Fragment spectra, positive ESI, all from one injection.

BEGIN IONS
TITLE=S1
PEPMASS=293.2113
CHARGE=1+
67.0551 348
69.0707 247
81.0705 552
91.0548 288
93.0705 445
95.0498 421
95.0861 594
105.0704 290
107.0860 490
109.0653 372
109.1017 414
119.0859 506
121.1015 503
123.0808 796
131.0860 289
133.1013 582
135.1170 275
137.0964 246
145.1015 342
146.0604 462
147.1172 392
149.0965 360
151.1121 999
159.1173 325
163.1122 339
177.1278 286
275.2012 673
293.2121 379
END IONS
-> Ion formula C18H29O3+; adduct and structure open. Estimated probability 1.00. Observed at 771 s.

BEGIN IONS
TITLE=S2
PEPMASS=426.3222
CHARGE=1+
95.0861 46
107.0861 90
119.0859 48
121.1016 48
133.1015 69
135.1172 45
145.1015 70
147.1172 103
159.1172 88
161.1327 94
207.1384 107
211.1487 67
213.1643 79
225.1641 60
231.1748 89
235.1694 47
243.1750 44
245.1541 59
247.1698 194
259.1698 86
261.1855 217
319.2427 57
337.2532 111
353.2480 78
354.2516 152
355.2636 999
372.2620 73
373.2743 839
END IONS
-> Tentative: cholic acid (C24H40O5, [M+NH4]+), CC(CCC(=O)O)C1CCC2C3C(O)CC4CC(O)CCC4(C)C3CC(O)C12C, or a close isomer. Observed at 773 s.

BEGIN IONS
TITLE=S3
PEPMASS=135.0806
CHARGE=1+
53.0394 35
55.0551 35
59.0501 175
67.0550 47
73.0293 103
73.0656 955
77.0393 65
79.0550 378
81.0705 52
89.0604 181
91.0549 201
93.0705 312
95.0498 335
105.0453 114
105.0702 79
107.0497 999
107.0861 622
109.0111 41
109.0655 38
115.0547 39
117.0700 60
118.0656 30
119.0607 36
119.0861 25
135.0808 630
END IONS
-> Ion formula C9H11O+; adduct and structure open. Estimated probability 1.00. Observed at 773 s.

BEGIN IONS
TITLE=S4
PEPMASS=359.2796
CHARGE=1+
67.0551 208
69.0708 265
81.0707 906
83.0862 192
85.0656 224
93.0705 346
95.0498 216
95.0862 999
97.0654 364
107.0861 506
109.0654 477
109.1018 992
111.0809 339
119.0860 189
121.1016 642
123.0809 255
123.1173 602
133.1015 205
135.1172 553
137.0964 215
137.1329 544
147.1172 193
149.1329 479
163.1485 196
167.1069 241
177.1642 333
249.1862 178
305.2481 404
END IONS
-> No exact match. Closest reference: FA 18:1;O2 ([M+H]+ 315.2530), shifted by +44.0262 (+C2H4O). 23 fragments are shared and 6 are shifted. Ion C20H39O5+, neutral C20H38O5. The scaffold is a hypothesis. Observed at 777 s.

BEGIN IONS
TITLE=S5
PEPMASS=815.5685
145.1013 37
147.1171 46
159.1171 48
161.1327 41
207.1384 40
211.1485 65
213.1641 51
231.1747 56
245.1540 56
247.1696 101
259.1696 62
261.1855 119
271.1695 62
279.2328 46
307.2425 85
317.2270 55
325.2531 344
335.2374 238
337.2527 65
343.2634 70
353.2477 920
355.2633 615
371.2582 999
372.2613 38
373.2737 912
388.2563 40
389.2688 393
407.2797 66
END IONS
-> Not annotated. Observed at 774 s.

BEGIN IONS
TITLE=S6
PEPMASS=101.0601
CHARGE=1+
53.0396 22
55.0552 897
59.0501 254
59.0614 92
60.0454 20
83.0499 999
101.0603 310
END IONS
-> C5H9O2+; most likely C5H8O2 as [M+H]+. No structure assigned. Estimated probability 0.96. Observed at 781 s.
Structure candidates for C5H8O2 [M+H]+, most likely first: 0.24 5-valerolactone, O=C1CCCCO1; 0.09 pent-2-enoic acid, CCC=CC(=O)O; 0.05 4-ethyloxetan-2-one, CCC1CC(=O)O1; 0.62 not listed

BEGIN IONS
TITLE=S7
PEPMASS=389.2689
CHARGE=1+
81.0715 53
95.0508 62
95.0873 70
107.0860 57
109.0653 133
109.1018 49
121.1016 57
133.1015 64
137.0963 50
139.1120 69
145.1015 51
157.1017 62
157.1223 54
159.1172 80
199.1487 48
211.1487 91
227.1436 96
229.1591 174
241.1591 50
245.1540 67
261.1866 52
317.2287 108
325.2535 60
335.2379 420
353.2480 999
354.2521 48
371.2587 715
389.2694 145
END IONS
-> Ion formula C24H37O4+; adduct and structure open. May be an in-source fragment. Estimated probability 1.00. Observed at 777 s.

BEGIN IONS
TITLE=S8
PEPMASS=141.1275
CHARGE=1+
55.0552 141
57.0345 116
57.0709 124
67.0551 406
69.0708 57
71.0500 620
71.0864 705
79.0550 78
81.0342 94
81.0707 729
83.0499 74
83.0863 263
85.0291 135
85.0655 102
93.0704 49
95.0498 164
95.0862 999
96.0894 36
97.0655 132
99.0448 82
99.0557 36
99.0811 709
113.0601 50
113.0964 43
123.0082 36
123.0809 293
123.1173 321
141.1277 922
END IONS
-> C9H17O+; most likely C9H16O as [M+H]+. No structure assigned. Estimated probability 0.95. Observed at 770 s.

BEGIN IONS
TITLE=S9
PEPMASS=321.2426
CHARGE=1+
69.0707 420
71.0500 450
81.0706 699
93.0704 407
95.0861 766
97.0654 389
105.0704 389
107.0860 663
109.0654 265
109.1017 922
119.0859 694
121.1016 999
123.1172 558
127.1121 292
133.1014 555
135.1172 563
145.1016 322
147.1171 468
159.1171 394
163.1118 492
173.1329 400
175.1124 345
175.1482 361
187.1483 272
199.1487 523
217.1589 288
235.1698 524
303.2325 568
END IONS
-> Ion formula C20H33O3+; adduct and structure open. Estimated probability 1.00. Observed at 772 s.

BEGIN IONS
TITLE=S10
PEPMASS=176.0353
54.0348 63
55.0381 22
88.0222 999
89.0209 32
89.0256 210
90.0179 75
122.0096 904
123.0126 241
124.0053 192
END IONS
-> Not annotated. Observed at 779 s.

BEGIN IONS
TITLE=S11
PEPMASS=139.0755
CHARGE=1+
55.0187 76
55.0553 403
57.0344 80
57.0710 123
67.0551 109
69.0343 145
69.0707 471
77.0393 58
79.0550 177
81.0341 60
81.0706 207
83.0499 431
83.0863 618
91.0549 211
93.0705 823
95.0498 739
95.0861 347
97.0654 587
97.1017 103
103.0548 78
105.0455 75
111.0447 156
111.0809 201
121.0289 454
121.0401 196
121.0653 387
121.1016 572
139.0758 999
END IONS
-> Ion formula C8H11O2+; adduct and structure open. Estimated probability 1.00. Observed at 775 s.

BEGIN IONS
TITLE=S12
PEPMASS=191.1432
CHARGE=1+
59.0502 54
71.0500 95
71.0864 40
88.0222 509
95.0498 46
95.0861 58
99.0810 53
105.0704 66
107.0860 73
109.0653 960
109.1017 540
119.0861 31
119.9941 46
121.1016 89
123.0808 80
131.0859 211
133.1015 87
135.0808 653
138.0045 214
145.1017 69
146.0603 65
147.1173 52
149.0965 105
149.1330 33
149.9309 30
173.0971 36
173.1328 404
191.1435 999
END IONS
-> Ion formula C13H19O+; adduct and structure open. Estimated probability 1.00. Observed at 771 s.

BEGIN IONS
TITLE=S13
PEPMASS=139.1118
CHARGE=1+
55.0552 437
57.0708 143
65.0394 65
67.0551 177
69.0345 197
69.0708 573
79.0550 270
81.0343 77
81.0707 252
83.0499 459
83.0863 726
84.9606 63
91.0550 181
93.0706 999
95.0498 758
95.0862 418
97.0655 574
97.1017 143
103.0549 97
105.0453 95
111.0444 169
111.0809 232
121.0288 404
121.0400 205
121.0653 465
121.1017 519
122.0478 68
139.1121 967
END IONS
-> Ion formula C9H15O+; adduct and structure open. Estimated probability 1.00. Observed at 778 s.

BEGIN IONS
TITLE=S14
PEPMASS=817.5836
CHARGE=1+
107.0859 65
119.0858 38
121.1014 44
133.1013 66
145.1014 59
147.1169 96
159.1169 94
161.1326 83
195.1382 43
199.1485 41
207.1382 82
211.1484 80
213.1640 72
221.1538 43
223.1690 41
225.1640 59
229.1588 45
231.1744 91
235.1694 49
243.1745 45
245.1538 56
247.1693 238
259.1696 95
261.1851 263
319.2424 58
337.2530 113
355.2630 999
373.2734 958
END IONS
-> Ion formula C48H81O10+; adduct and structure open. Estimated probability 1.00. Observed at 774 s.
Structure candidates for C24H40O5 [2M+H]+, most likely first: 0.30 cholic acid, CC(CCC(=O)O)C1CCC2C3C(O)CC4CC(O)CCC4(C)C3CC(O)C12C; 0.70 not listed

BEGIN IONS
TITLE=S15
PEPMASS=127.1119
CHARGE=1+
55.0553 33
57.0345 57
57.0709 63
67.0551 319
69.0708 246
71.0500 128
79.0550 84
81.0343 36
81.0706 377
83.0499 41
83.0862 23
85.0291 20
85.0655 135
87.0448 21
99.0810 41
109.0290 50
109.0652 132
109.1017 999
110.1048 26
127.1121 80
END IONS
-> C8H15O+; most likely C8H14O as [M+H]+. No structure assigned. Estimated probability 0.87. Observed at 780 s.

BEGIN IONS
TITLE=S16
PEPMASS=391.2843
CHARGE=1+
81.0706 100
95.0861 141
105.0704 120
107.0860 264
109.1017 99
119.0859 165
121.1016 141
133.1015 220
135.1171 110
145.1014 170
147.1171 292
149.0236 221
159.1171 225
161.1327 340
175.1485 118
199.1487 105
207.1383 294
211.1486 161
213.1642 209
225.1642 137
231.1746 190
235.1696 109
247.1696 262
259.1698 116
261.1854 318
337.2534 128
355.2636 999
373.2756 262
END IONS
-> Ion formula C24H39O4+; adduct and structure open. Estimated probability 1.00. Observed at 777 s.

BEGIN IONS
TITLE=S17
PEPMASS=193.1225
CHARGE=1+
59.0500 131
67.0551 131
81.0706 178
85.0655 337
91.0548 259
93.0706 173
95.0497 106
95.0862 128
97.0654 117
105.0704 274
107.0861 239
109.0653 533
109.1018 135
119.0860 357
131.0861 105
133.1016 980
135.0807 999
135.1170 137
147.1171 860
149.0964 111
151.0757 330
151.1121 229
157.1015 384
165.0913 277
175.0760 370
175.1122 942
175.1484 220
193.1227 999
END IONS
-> Ion formula C12H17O2+; adduct and structure open. Estimated probability 1.00. Observed at 771 s.

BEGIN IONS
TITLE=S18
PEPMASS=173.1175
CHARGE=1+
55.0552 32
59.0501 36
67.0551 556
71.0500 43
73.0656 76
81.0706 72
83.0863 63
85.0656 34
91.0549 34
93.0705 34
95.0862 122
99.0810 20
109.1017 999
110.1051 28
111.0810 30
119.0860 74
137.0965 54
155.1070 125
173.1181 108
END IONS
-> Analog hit: FA 9:2 | [M+H]+ | delta +18.0106 | +H2O. (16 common, 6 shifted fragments) That gives C9H17O3+. Suggests water added: a hydrated form, or a less dehydrated ion of the same compound. Treat the relationship as a lead only. Observed at 779 s.

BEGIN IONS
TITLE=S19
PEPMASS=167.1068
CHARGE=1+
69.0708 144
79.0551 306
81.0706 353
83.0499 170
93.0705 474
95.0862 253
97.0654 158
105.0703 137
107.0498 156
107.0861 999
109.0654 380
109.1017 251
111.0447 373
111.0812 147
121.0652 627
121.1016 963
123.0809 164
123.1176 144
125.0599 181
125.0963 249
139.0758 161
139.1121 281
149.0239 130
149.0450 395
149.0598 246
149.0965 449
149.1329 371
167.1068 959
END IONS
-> Ion formula C10H15O2+; adduct and structure open. Estimated probability 1.00. Observed at 775 s.

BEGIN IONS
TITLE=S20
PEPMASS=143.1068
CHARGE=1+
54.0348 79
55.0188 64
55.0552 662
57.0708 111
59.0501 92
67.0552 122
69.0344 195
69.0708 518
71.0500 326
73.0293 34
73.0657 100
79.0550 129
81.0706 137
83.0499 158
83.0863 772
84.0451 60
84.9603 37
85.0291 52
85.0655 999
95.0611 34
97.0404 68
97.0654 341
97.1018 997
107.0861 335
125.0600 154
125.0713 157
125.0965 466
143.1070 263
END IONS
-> C8H15O2+; most likely C8H14O2 as [M+H]+. No structure assigned. Estimated probability 0.83. Observed at 776 s.

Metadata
Sample origin: Mus musculus
Instrument: Q-Exactive
Study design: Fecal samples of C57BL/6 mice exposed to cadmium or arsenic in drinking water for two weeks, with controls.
Sample metadata: material: feces; medium: drinking water; time: 2 weeks exposure; strain: C57BL/6; method: nanoLC Q-Exactive positive DDA
Study: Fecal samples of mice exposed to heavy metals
